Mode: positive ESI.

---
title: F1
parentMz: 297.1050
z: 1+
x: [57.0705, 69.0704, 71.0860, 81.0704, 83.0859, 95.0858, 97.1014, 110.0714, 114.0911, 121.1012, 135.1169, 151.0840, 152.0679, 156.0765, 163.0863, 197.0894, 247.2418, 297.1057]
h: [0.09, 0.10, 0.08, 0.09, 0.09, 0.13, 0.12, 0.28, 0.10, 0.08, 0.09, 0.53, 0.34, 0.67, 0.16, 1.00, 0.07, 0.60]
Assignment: C11H18N2NaO6+; most likely C11H18N2O6 as [M+Na]+. No structure assigned. This ion alone may not settle the call. RT = 5.4 min.
Peak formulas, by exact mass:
- 57.0705: C4H9+
- 69.0704: C5H9+
- 71.0860: C5H11+
- 81.0704: C6H9+
- 83.0859: C6H11+
- 95.0858: C7H11+
- 97.1014: C7H13+
- 114.0911: C6H12NO+ (loss of C5H6NNaO5)
- 121.1012: C9H13+ (loss of C2H5N2NaO6)
- 135.1169: C10H15+ (loss of CH3N2NaO6)
- 151.0840: C6H12N2NaO+ (loss of C5H6O5)
- 152.0679: C6H11NNaO2+ (loss of C5H7NO4)
- 163.0863: C9H11N2O+ (loss of C2H7NaO5)
- 197.0894: C7H14N2NaO3+ (loss of C4H4O3)
- 297.1057: C11H18N2NaO6+ precursor

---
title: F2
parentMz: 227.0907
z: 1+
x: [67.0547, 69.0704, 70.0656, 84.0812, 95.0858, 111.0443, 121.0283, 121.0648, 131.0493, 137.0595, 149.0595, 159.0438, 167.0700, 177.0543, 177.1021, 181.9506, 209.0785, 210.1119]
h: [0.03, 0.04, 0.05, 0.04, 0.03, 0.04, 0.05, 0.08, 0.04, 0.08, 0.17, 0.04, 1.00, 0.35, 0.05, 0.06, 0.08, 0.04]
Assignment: C11H15O5+; most likely C11H14O5 as [M+H]+. No structure assigned. RT = 5.4 min.
Peak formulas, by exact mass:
- 111.0443: C6H7O2+ (loss of C5H8O3)
- 121.0283: C7H5O2+ (loss of C4H10O3)
- 121.0648: C8H9O+ (loss of C3H6O4)
- 137.0595: C8H9O2+ (loss of C3H6O3)
- 149.0595: C9H9O2+ (loss of C2H6O3)
- 159.0438: C10H7O2+ (loss of CH8O3)
- 167.0700: C9H11O3+ (loss of C2H4O2)
- 177.0543: C10H9O3+ (loss of CH6O2)

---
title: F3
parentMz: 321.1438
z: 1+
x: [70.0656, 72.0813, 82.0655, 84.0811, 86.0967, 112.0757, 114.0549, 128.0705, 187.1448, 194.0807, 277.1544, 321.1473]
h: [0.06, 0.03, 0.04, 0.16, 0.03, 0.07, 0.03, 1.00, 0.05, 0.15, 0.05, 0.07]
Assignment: C16H21N2O5+; most likely C16H20N2O5 as [M+H]+. No structure assigned. Class: Carboxylic acids and derivatives. RT = 5.4 min.
Peak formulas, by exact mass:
- 70.0656: C4H8N+
- 84.0811: C5H10N+
- 112.0757: C6H10NO+
- 128.0705: C6H10NO2+ (loss of C10H11NO3)
- 194.0807: C10H12NO3+ (loss of C6H9NO2)
- 277.1544: C15H21N2O3+ (loss of CO2)
- 321.1473: C16H21N2O5+ precursor
Possible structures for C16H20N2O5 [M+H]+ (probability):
- O=C(CN1CCCC1C(=O)O)NC(Cc1ccccc1)C(=O)O (in silico) 0.19
- something else 0.81

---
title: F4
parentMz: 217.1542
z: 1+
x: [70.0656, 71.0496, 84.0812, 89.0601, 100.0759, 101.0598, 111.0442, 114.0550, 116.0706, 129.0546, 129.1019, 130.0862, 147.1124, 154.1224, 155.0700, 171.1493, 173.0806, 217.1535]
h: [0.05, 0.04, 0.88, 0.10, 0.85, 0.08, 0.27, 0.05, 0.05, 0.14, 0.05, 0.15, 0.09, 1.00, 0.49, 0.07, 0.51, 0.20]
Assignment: C10H21N2O3+; most likely C10H20N2O3 as [M+H]+. No structure assigned. RT = 5.5 min.
Peak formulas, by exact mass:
- 70.0656: C4H8N+ (loss of C6H13NO3)
- 71.0496: C4H7O+ (loss of C6H14N2O2)
- 84.0812: C5H10N+ (loss of C5H11NO3)
- 89.0601: C4H9O2+ (loss of C6H12N2O)
- 100.0759: C5H10NO+ (loss of C5H11NO2)
- 101.0598: C5H9O2+ (loss of C5H12N2O)
- 111.0442: C6H7O2+ (loss of C4H14N2O)
- 114.0550: C5H8NO2+ (loss of C5H13NO)
- 116.0706: C5H10NO2+ (loss of C5H11NO)
- 129.0546: C6H9O3+ (loss of C4H12N2)
- 129.1019: C6H13N2O+ (loss of C4H8O2)
- 130.0862: C6H12NO2+ (loss of C4H9NO)
- 147.1124: C6H15N2O2+ (loss of C4H6O)
- 154.1224: C9H16NO+ (loss of CH5NO2)
- 171.1493: C9H19N2O+ (loss of CH2O2)
- 217.1535: C10H21N2O3+ precursor
Possible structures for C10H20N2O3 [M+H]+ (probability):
- Lys-C4:0, CCCC(=O)NC(CCCCN)C(=O)O 0.06
- C4:0 N-Acyl Lysine, CCCC(=O)NCCCCC(N)C(=O)O 0.05
- something else 0.89

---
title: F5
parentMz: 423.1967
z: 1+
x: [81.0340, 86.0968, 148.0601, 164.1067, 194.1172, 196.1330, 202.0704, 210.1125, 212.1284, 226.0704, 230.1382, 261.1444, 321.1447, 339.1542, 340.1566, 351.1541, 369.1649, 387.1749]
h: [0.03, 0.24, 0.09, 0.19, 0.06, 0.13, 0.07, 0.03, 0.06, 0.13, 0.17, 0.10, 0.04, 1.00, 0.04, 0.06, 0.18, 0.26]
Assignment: C17H31N2O10+; most likely C17H30N2O10 as [M+H]+. No structure assigned. RT = 5.5 min.
Peak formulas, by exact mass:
- 86.0968: C5H12N+
- 148.0601: C5H10NO4+
- 164.1067: C10H14NO+
- 194.1172: C11H16NO2+
- 196.1330: C11H18NO2+
- 202.0704: C8H12NO5+
- 212.1284: C11H18NO3+
- 226.0704: C10H12NO5+ (loss of C7H19NO5)
- 230.1382: C11H20NO4+ (loss of C6H11NO6)
- 261.1444: C11H21N2O5+ (loss of C6H10O5)
- 321.1447: C16H21N2O5+ (loss of CH10O5)
- 339.1542: C16H23N2O6+ (loss of CH8O4)
- 351.1541: C17H23N2O6+ (loss of H8O4)
- 369.1649: C17H25N2O7+ (loss of 3 H2O)
- 387.1749: C17H27N2O8+ (loss of 2 H2O)
Possible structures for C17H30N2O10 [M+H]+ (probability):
- N-Fructosyl isoleucylglutamate, CCC(C)C(NCC1(O)OCC(O)C(O)C1O)C(=O)NC(CCC(=O)O)C(=O)O 0.14
- CC(C)CC(NCC(=O)C(O)C(O)C(O)CO)C(=O)NC(CCC(=O)O)C(=O)O (in silico) 0.10
- something else 0.76

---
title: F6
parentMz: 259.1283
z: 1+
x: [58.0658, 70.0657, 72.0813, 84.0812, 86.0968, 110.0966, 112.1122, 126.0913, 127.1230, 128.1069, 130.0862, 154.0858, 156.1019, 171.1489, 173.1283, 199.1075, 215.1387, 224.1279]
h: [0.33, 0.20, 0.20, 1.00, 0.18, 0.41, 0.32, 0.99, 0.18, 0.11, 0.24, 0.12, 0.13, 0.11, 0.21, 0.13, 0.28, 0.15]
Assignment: C11H19N2O5+; most likely C11H18N2O5 as [M+H]+. No structure assigned. Class: Carboxylic acids and derivatives. RT = 5.5 min.
Peak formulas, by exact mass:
- 58.0658: C3H8N+
- 70.0657: C4H8N+ (loss of C7H11NO5)
- 72.0813: C4H10N+ (loss of C7H9NO5)
- 84.0812: C5H10N+ (loss of C6H9NO5)
- 86.0968: C5H12N+ (loss of C6H7NO5)
- 110.0966: C7H12N+ (loss of C4H7NO5)
- 112.1122: C7H14N+ (loss of C4H5NO5)
- 126.0913: C7H12NO+ (loss of C4H7NO4)
- 127.1230: C7H15N2+ (loss of C4H4O5)
- 128.1069: C7H14NO+ (loss of C4H5NO4)
- 130.0862: C6H12NO2+ (loss of C5H7NO3)
- 154.0858: C8H12NO2+ (loss of C3H7NO3)
- 156.1019: C8H14NO2+ (loss of C3H5NO3)
- 171.1489: C9H19N2O+ (loss of C2O4)
- 173.1283: C8H17N2O2+ (loss of C3H2O3)
- 199.1075: C9H15N2O3+ (loss of C2H4O2)
- 215.1387: C10H19N2O3+ (loss of CO2)

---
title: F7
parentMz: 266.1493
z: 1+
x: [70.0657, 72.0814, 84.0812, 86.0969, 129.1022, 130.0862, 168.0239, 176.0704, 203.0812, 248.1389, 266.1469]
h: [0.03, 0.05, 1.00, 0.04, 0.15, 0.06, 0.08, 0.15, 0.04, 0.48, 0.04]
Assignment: Ion formula probably C13H20N3O3+. RT = 5.5 min.
Peak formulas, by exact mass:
- 72.0814: C4H10N+ (loss of C9H10N2O3)
- 84.0812: C5H10N+ (loss of C8H10N2O3)
- 129.1022: C6H13N2O+ (loss of C7H7NO2)
- 130.0862: C6H12NO2+ (loss of C7H8N2O)
- 176.0704: C10H10NO2+ (loss of C3H10N2O)
- 248.1389: C13H18N3O2+ (loss of H2O)
- 266.1469: C13H20N3O3+ precursor

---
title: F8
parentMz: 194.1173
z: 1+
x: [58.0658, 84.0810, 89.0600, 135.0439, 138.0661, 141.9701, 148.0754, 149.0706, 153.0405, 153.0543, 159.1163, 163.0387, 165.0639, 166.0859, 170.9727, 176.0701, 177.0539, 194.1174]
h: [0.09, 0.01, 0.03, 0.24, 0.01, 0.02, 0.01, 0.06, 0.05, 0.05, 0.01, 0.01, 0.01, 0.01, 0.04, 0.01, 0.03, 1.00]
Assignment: Ion formula C11H16NO2+; adduct and structure open. May be an in-source fragment. RT = 5.5 min.
Peak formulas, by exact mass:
- 58.0658: C3H8N+ (loss of C8H8O2)
- 84.0810: C5H10N+ (loss of C6H6O2)
- 135.0439: C8H7O2+ (loss of C3H9N)
- 148.0754: C9H10NO+ (loss of C2H6O)
- 166.0859: C9H12NO2+ (loss of C2H4)
- 194.1174: C11H16NO2+ precursor

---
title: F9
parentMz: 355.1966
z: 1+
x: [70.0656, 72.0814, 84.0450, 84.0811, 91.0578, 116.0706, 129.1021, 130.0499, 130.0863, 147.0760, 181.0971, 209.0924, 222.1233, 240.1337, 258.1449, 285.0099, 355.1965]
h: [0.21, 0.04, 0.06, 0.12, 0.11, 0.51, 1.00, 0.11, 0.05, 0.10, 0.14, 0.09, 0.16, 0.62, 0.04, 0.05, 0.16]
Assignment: C16H27N4O5+; most likely C16H26N4O5 as [M+H]+. No structure assigned. RT = 5.5 min.
Peak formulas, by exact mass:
- 70.0656: C4H8N+
- 72.0814: C4H10N+
- 84.0450: C4H6NO+
- 84.0811: C5H10N+
- 116.0706: C5H10NO2+
- 129.1021: C6H13N2O+
- 130.0499: C5H8NO3+
- 130.0863: C6H12NO2+
- 147.0760: C5H11N2O3+
- 181.0971: C9H13N2O2+ (loss of C7H14N2O3)
- 209.0924: C10H13N2O3+ (loss of C6H14N2O2)
- 222.1233: C11H16N3O2+ (loss of C5H11NO3)
- 240.1337: C11H18N3O3+ (loss of C5H9NO2)
- 258.1449: C11H20N3O4+ (loss of C5H7NO)
- 355.1965: C16H27N4O5+ precursor
Possible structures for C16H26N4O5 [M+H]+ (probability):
- NCCCCC(NC(=O)C1CCC(=O)N1)C(=O)N1CCCC1C(=O)O (in silico) 0.21
- something else 0.79

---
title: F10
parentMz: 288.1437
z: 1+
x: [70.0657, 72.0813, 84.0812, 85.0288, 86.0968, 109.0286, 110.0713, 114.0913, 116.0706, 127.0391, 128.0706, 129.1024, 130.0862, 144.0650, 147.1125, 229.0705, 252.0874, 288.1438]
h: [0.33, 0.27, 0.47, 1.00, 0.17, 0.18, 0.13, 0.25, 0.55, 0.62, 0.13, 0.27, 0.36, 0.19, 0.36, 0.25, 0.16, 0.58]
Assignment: Ion formula C13H22NO6+; adduct and structure open. RT = 5.5 min.
Peak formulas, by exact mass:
- 70.0657: C4H8N+
- 72.0813: C4H10N+
- 84.0812: C5H10N+
- 85.0288: C4H5O2+
- 86.0968: C5H12N+
- 109.0286: C6H5O2+ (loss of C7H17NO4)
- 114.0913: C6H12NO+ (loss of C7H10O5)
- 116.0706: C5H10NO2+ (loss of C8H12O4)
- 127.0391: C6H7O3+ (loss of C7H15NO3)
- 128.0706: C6H10NO2+ (loss of C7H12O4)
- 130.0862: C6H12NO2+ (loss of C7H10O4)
- 144.0650: C6H10NO3+ (loss of C7H12O3)
- 229.0705: C10H13O6+ (loss of C3H9N)
- 288.1438: C13H22NO6+ precursor

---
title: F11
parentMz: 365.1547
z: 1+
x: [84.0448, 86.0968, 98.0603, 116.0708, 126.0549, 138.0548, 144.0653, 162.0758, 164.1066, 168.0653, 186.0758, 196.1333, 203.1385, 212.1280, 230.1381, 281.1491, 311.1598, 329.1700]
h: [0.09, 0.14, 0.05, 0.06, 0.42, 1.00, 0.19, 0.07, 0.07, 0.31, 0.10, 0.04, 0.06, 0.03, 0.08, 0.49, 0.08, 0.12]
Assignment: C14H25N2O9+; most likely C14H24N2O9 as [M+H]+. No structure assigned. RT = 5.5 min.
Peak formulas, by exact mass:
- 84.0448: C4H6NO+
- 86.0968: C5H12N+
- 98.0603: C5H8NO+
- 116.0708: C5H10NO2+
- 126.0549: C6H8NO2+
- 138.0548: C7H8NO2+
- 144.0653: C6H10NO3+
- 162.0758: C6H12NO4+
- 164.1066: C10H14NO+
- 168.0653: C8H10NO3+ (loss of C6H15NO6)
- 186.0758: C8H12NO4+ (loss of C6H13NO5)
- 196.1333: C11H18NO2+ (loss of C3H7NO7)
- 203.1385: C9H19N2O3+ (loss of C5H6O6)
- 230.1381: C11H20NO4+ (loss of C3H5NO5)

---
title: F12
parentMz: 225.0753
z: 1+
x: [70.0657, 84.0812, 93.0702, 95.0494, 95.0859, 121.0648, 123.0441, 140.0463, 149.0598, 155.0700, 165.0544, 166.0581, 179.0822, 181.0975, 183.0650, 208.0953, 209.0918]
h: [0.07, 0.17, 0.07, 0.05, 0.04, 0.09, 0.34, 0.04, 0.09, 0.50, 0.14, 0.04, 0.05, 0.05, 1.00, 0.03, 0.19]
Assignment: Ion C11H13O5+; neutral C11H12O5, RDBE 6; structure open. RT = 5.5 min.
Peak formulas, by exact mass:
- 93.0702: C7H9+ (loss of C4H4O5)
- 95.0494: C6H7O+ (loss of C5H6O4)
- 121.0648: C8H9O+ (loss of C3H4O4)
- 123.0441: C7H7O2+ (loss of C4H6O3)
- 149.0598: C9H9O2+ (loss of C2H4O3)
- 155.0700: C8H11O3+ (loss of C3H2O2)
- 165.0544: C9H9O3+ (loss of C2H4O2)
- 183.0650: C9H11O4+ (loss of C2H2O)

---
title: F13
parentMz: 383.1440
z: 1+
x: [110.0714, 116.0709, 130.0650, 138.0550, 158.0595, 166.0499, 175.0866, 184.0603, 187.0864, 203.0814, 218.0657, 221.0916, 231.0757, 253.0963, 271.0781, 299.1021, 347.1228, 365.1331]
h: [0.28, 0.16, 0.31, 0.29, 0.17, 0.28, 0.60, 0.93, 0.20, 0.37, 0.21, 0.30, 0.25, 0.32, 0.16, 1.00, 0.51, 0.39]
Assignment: C17H23N2O8+; most likely C17H22N2O8 as [M+H]+. No structure assigned. RT = 5.5 min.
Peak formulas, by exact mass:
- 116.0709: C5H10NO2+
- 130.0650: C9H8N+
- 138.0550: C7H8NO2+
- 158.0595: C10H8NO+
- 166.0499: C8H8NO3+
- 175.0866: C10H11N2O+
- 184.0603: C8H10NO4+ (loss of C9H13NO4)
- 187.0864: C11H11N2O+ (loss of C6H12O7)
- 203.0814: C11H11N2O2+ (loss of C6H12O6)
- 218.0657: C8H12NO6+ (loss of C9H11NO2)
- 221.0916: C11H13N2O3+ (loss of C6H10O5)
- 231.0757: C12H11N2O3+ (loss of C5H12O5)
- 253.0963: C15H13N2O2+ (loss of C2H10O6)
- 299.1021: C16H15N2O4+ (loss of CH8O4)
- 347.1228: C17H19N2O6+ (loss of 2 H2O)
- 365.1331: C17H21N2O7+ (loss of H2O)

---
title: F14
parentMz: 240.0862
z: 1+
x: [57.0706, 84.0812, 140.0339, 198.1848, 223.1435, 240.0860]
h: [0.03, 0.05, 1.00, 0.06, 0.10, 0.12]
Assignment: C11H14NO5+; most likely C11H13NO5 as [M+H]+. No structure assigned. Class: Pyridines and derivatives. RT = 5.5 min.
Peak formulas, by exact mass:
- 84.0812: C5H10N+ (loss of C6H4O5)
- 140.0339: C6H6NO3+ (loss of C5H8O2)
- 240.0860: C11H14NO5+ precursor

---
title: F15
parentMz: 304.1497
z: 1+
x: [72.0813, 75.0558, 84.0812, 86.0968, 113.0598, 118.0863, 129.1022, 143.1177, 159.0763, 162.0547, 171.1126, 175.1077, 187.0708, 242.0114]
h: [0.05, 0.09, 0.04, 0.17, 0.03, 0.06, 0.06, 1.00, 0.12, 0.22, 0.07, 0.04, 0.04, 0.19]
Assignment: C12H22N3O6+; most likely C12H21N3O6 as [M+H]+. No structure assigned. RT = 5.5 min.
Peak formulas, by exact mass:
- 72.0813: C4H10N+
- 75.0558: C2H7N2O+
- 84.0812: C5H10N+
- 86.0968: C5H12N+
- 118.0863: C5H12NO2+ (loss of C7H10N2O4)
- 129.1022: C6H13N2O+ (loss of C6H9NO5)
- 143.1177: C7H15N2O+ (loss of C5H7NO5)
- 159.0763: C6H11N2O3+ (loss of C6H11NO3)
- 162.0547: C9H8NO2+ (loss of C3H14N2O4)
- 171.1126: C8H15N2O2+ (loss of C4H7NO4)
Possible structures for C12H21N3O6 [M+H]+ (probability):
- Gly-Ile-Asp, CCC(C)C(NC(=O)CN)C(=O)NC(CC(=O)O)C(=O)O 0.09
- Gly-Leu-Asp, CC(C)CC(NC(=O)CN)C(=O)NC(CC(=O)O)C(=O)O 0.04
- something else 0.87

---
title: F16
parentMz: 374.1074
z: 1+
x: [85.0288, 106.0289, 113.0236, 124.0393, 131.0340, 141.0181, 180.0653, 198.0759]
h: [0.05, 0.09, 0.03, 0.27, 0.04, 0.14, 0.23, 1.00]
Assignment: Ion formula C15H20NO10+; adduct and structure open. RT = 5.6 min.
Peak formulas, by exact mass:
- 85.0288: C4H5O2+
- 106.0289: C6H4NO+
- 124.0393: C6H6NO2+
- 141.0181: C6H5O4+
- 180.0653: C9H10NO3+ (loss of C6H10O7)
- 198.0759: C9H12NO4+ (loss of C6H8O6)

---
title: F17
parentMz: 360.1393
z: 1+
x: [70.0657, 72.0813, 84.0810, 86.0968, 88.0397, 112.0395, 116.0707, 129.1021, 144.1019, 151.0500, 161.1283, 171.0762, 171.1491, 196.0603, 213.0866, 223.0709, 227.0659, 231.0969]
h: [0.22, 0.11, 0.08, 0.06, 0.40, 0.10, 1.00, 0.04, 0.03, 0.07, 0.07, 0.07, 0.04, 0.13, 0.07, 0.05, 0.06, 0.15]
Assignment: C14H22N3O8+; most likely C14H21N3O8 as [M+H]+. No structure assigned. RT = 5.6 min.
Peak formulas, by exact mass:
- 70.0657: C4H8N+
- 72.0813: C4H10N+
- 84.0810: C5H10N+
- 86.0968: C5H12N+
- 88.0397: C3H6NO2+
- 112.0395: C5H6NO2+
- 116.0707: C5H10NO2+
- 151.0500: C7H7N2O2+
- 161.1283: C7H17N2O2+ (loss of C7H5NO6)
- 171.0762: C7H11N2O3+ (loss of C7H11NO5)
- 196.0603: C9H10NO4+ (loss of C5H12N2O4)
- 213.0866: C9H13N2O4+ (loss of C5H9NO4)
- 223.0709: C10H11N2O4+ (loss of C4H11NO4)
- 227.0659: C9H11N2O5+ (loss of C5H11NO3)
- 231.0969: C9H15N2O5+ (loss of C5H7NO3)
Possible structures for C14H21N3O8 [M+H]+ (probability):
- Glu-Asp-Pro, NC(CCC(=O)O)C(=O)NC(CC(=O)O)C(=O)N1CCCC1C(=O)O 0.07
- CC(=O)NC(CO)C(=O)NC(CC(=O)O)C(=O)N1CCCC1C(=O)O (in silico) 0.06
- something else 0.87

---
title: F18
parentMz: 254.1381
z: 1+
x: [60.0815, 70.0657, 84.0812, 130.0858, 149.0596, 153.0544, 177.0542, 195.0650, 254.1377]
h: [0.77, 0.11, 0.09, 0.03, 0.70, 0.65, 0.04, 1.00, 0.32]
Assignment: Ion formula C13H20NO4+; adduct and structure open. Class: Carboxylic acids and derivatives. RT = 5.6 min.
Peak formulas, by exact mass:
- 60.0815: C3H10N+ (loss of C10H10O4)
- 70.0657: C4H8N+ (loss of C9H12O4)
- 84.0812: C5H10N+ (loss of C8H10O4)
- 149.0596: C9H9O2+ (loss of C4H11NO2)
- 153.0544: C8H9O3+ (loss of C5H11NO)
- 195.0650: C10H11O4+ (loss of C3H9N)
- 254.1377: C13H20NO4+ precursor

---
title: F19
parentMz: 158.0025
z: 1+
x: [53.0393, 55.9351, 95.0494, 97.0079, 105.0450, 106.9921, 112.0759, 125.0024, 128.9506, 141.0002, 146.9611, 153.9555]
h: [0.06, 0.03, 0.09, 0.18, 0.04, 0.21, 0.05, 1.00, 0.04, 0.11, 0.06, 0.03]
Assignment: No confident match or formula. RT = 5.6 min

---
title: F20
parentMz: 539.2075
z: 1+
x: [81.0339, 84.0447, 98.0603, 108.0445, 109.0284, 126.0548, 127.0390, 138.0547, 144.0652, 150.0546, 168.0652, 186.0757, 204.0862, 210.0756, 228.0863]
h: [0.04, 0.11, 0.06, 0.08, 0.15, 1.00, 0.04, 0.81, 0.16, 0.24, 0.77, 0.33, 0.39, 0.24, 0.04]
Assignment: C21H34N2O14, seen as [M+H]+. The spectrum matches (NAG)(DAM)-None, CC(=O)NC1C(OC2C(COC(C)=O)OC(O)C(NC(C)=O)C2OC(C)C(=O)O)OC(CO)C(O)C1O (MSI level 2). A positional isomer or stereoisomer could give the same spectrum. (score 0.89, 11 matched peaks). RT = 5.6 min.
Peak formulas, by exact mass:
- 84.0447: C4H6NO+
- 108.0445: C6H6NO+
- 109.0284: C6H5O2+
- 126.0548: C6H8NO2+
- 138.0547: C7H8NO2+
- 144.0652: C6H10NO3+
- 150.0546: C8H8NO2+
- 168.0652: C8H10NO3+
- 186.0757: C8H12NO4+
- 204.0862: C8H14NO5+ HexNAc oxonium
- 210.0756: C10H12NO4+

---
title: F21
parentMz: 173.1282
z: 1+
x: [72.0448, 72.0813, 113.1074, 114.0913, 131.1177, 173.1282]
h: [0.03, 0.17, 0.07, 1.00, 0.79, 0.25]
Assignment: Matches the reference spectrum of N-(4-acetamidobutyl)acetamide. Formula C8H16N2O2, ion [M+H]+, structure CC(=O)NCCCCNC(C)=O. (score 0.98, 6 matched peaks). RT = 5.6 min.
Peak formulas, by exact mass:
- 72.0448: C3H6NO+ (loss of C5H11NO)
- 72.0813: C4H10N+ (loss of C4H7NO2)
- 113.1074: C6H13N2+ (loss of C2H4O2)
- 114.0913: C6H12NO+ from *CCCCNC(C)=O
- 131.1177: C6H15N2O+ (loss of C2H2O)
- 173.1282: C8H17N2O2+ precursor

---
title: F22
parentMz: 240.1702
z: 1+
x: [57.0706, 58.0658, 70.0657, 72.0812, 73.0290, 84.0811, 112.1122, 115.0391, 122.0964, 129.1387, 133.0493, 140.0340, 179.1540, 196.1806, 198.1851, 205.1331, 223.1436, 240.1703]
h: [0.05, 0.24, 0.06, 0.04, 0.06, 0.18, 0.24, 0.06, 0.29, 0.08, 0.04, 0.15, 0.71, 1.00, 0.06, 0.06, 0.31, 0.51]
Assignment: Ion formula C12H22N3O2+; adduct and structure open. RT = 5.6 min.
Peak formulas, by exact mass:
- 57.0706: C4H9+ (loss of C8H13N3O2)
- 58.0658: C3H8N+ (loss of C9H14N2O2)
- 70.0657: C4H8N+ (loss of C8H14N2O2)
- 72.0812: C4H10N+ (loss of C8H12N2O2)
- 73.0290: C3H5O2+ (loss of C9H17N3)
- 84.0811: C5H10N+ (loss of C7H12N2O2)
- 112.1122: C7H14N+ (loss of C5H8N2O2)
- 122.0964: C8H12N+ (loss of C4H10N2O2)
- 129.1387: C7H17N2+ (loss of C5H5NO2)
- 179.1540: C11H19N2+ (loss of CH3NO2)
- 196.1806: C11H22N3+ (loss of CO2)
- 205.1331: C12H17N2O+ (loss of H2O + NH3)
- 223.1436: C12H19N2O2+ (loss of NH3)
- 240.1703: C12H22N3O2+ precursor

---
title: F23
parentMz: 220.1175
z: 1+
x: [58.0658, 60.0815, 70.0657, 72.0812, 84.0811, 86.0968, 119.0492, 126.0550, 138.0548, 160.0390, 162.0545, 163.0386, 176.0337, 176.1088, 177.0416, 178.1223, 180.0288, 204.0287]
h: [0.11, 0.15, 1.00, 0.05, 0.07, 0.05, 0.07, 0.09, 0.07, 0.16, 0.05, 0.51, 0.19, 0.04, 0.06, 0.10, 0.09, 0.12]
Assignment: Ion formula C9H18NO5+; adduct and structure open. RT = 5.6 min.
Peak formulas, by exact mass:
- 58.0658: C3H8N+ (loss of C6H10O5)
- 60.0815: C3H10N+ (loss of C6H8O5)
- 70.0657: C4H8N+ (loss of C5H10O5)
- 72.0812: C4H10N+ (loss of C5H8O5)
- 84.0811: C5H10N+ (loss of C4H8O5)
- 86.0968: C5H12N+ (loss of C4H6O5)
- 119.0492: C8H7O+ (loss of CH11NO4)
- 126.0550: C6H8NO2+ (loss of C3H10O3)
- 138.0548: C7H8NO2+ (loss of C2H10O3)

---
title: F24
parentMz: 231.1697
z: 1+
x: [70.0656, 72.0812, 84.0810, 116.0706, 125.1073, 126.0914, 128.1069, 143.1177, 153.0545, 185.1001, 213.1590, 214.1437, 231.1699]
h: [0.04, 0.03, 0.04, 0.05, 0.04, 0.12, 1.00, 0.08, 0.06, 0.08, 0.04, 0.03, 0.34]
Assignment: C11H23N2O3+; most likely C11H22N2O3 as [M+H]+. No structure assigned. Class: Carboxylic acids and derivatives. RT = 5.6 min.
Peak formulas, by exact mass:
- 70.0656: C4H8N+ (loss of C7H15NO3)
- 116.0706: C5H10NO2+ (loss of C6H13NO)
- 126.0914: C7H12NO+ (loss of C4H11NO2)
- 128.1069: C7H14NO+ (loss of C4H9NO2)
- 143.1177: C7H15N2O+ (loss of C4H8O2)
- 231.1699: C11H23N2O3+ precursor

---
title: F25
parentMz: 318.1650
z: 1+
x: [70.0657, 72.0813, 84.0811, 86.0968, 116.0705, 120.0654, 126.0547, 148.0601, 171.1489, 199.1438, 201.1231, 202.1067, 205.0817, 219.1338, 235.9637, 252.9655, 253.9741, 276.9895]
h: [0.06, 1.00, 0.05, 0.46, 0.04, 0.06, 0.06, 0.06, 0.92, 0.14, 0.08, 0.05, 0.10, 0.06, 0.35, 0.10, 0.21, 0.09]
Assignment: C13H24N3O6+; most likely C13H23N3O6 as [M+H]+. No structure assigned. RT = 5.6 min.
Peak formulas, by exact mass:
- 70.0657: C4H8N+
- 72.0813: C4H10N+
- 84.0811: C5H10N+
- 86.0968: C5H12N+
- 120.0654: C4H10NO3+ (loss of C9H14N2O3)
- 126.0547: C6H8NO2+ (loss of C7H16N2O4)
- 148.0601: C5H10NO4+ (loss of C8H14N2O2)
- 171.1489: C9H19N2O+ (loss of C4H5NO5)
- 199.1438: C10H19N2O2+ (loss of C3H5NO4)
- 201.1231: C9H17N2O3+ (loss of C4H7NO3)
- 202.1067: C9H16NO4+ (loss of C4H8N2O2)
- 205.0817: C7H13N2O5+ (loss of C6H11NO)
- 219.1338: C9H19N2O4+ (loss of C4H5NO2)
Possible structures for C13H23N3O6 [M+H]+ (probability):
- Ala-Val-Glu, CC(N)C(=O)NC(C(=O)NC(CCC(=O)O)C(=O)O)C(C)C 0.08
- Val-Ala-Glu, CC(NC(=O)C(N)C(C)C)C(=O)NC(CCC(=O)O)C(=O)O 0.07
- Gly-Ile-Glu, CCC(C)C(NC(=O)CN)C(=O)NC(CCC(=O)O)C(=O)O 0.03
- something else 0.82

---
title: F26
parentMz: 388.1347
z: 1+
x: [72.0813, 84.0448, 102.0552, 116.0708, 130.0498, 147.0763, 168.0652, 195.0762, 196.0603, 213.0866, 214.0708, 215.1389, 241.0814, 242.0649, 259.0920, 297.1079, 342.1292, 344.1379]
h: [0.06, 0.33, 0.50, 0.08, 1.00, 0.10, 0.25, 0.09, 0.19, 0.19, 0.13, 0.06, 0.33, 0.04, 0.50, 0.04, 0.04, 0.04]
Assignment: Ion formula C15H22N3O9+; adduct and structure open. RT = 5.7 min.
Peak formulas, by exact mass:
- 72.0813: C4H10N+
- 84.0448: C4H6NO+
- 102.0552: C4H8NO2+
- 116.0708: C5H10NO2+
- 130.0498: C5H8NO3+
- 147.0763: C5H11N2O3+
- 168.0652: C8H10NO3+
- 195.0762: C9H11N2O3+ (loss of C6H11NO6)
- 196.0603: C9H10NO4+ (loss of C6H12N2O5)
- 213.0866: C9H13N2O4+ (loss of C6H9NO5)
- 214.0708: C9H12NO5+ (loss of C6H10N2O4)
- 215.1389: C10H19N2O3+ (loss of C5H3NO6)
- 241.0814: C10H13N2O5+ (loss of C5H9NO4)
- 242.0649: C10H12NO6+ (loss of C5H10N2O3)
- 259.0920: C10H15N2O6+ (loss of C5H7NO3)

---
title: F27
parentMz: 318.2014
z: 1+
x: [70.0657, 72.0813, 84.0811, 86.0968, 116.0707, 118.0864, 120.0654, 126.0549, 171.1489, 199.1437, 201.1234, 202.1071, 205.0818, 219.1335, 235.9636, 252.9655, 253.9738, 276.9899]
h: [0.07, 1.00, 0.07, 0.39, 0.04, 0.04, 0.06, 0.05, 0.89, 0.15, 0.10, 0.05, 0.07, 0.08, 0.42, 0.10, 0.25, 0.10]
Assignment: C14H28N3O5+; most likely C14H27N3O5 as [M+H]+. No structure assigned. RT = 5.7 min.
Peak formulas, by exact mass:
- 70.0657: C4H8N+
- 72.0813: C4H10N+
- 84.0811: C5H10N+
- 86.0968: C5H12N+
- 116.0707: C5H10NO2+
- 120.0654: C4H10NO3+ (loss of C10H18N2O2)
- 126.0549: C6H8NO2+ (loss of C8H20N2O3)
- 171.1489: C9H19N2O+ (loss of C5H9NO4)
- 199.1437: C10H19N2O2+ (loss of C4H9NO3)
- 201.1234: C9H17N2O3+ (loss of C5H11NO2)
- 202.1071: C9H16NO4+ (loss of C5H12N2O)
- 205.0818: C7H13N2O5+ (loss of C7H15N)
- 219.1335: C9H19N2O4+ (loss of C5H9NO)

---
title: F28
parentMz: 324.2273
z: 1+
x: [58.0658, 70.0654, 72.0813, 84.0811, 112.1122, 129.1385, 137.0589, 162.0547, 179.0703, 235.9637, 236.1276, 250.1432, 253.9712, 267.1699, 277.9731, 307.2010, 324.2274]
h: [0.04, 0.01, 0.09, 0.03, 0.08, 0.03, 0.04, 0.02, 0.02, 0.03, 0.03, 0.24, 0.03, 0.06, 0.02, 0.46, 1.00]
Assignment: Ion formula C17H30N3O3+; adduct and structure open. RT = 5.7 min.
Peak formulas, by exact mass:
- 58.0658: C3H8N+
- 72.0813: C4H10N+
- 84.0811: C5H10N+
- 112.1122: C7H14N+
- 129.1385: C7H17N2+ (loss of C10H13NO3)
- 137.0589: C8H9O2+ (loss of C9H21N3O)
- 179.0703: C10H11O3+ (loss of C7H19N3)
- 236.1276: C13H18NO3+ (loss of C4H12N2)
- 250.1432: C14H20NO3+ (loss of C3H10N2)
- 267.1699: C14H23N2O3+ (loss of C3H7N)
- 307.2010: C17H27N2O3+ (loss of NH3)
- 324.2274: C17H30N3O3+ precursor

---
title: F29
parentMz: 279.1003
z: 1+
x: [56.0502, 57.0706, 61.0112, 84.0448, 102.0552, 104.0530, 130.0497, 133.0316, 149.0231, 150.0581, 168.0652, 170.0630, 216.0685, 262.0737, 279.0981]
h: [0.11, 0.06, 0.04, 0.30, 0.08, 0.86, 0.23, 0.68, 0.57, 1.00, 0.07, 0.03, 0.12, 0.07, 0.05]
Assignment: gamma-Glutamylmethionine, C10H18N2O5S, [M+H]+, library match (level 2). SMILES CSCCC(N=C(O)CCC(N)C(=O)O)C(=O)O. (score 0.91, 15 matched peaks). RT = 5.7 min.
Peak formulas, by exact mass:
- 56.0502: C3H6N+
- 61.0112: C2H5S+
- 84.0448: C4H6NO+ (loss of C6H13NO4S)
- 102.0552: C4H8NO2+ from *CCC(N)C(=O)O
- 104.0530: C4H10NS+ (loss of C6H9NO5)
- 130.0497: C5H8NO3+ (loss of C5H11NO2S)
- 133.0316: C5H9O2S+ from *C(CCSC)C(=O)O
- 150.0581: C5H12NO2S+ (loss of C5H7NO3)
- 168.0652: C8H10NO3+ (loss of C2H9NO2S)
- 170.0630: C8H12NOS+ (loss of C2H7NO4)
- 216.0685: C9H14NO3S+ (loss of CH5NO2)
- 262.0737: C10H16NO5S+ (loss of NH3)
- 279.0981: C10H19N2O5S+ precursor

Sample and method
Sample origin: Mus musculus
Sample metadata: treatment: high-fat diet
Project: The effect of Hyperoside in High-fat Fed mus on Metabolism
MassIVE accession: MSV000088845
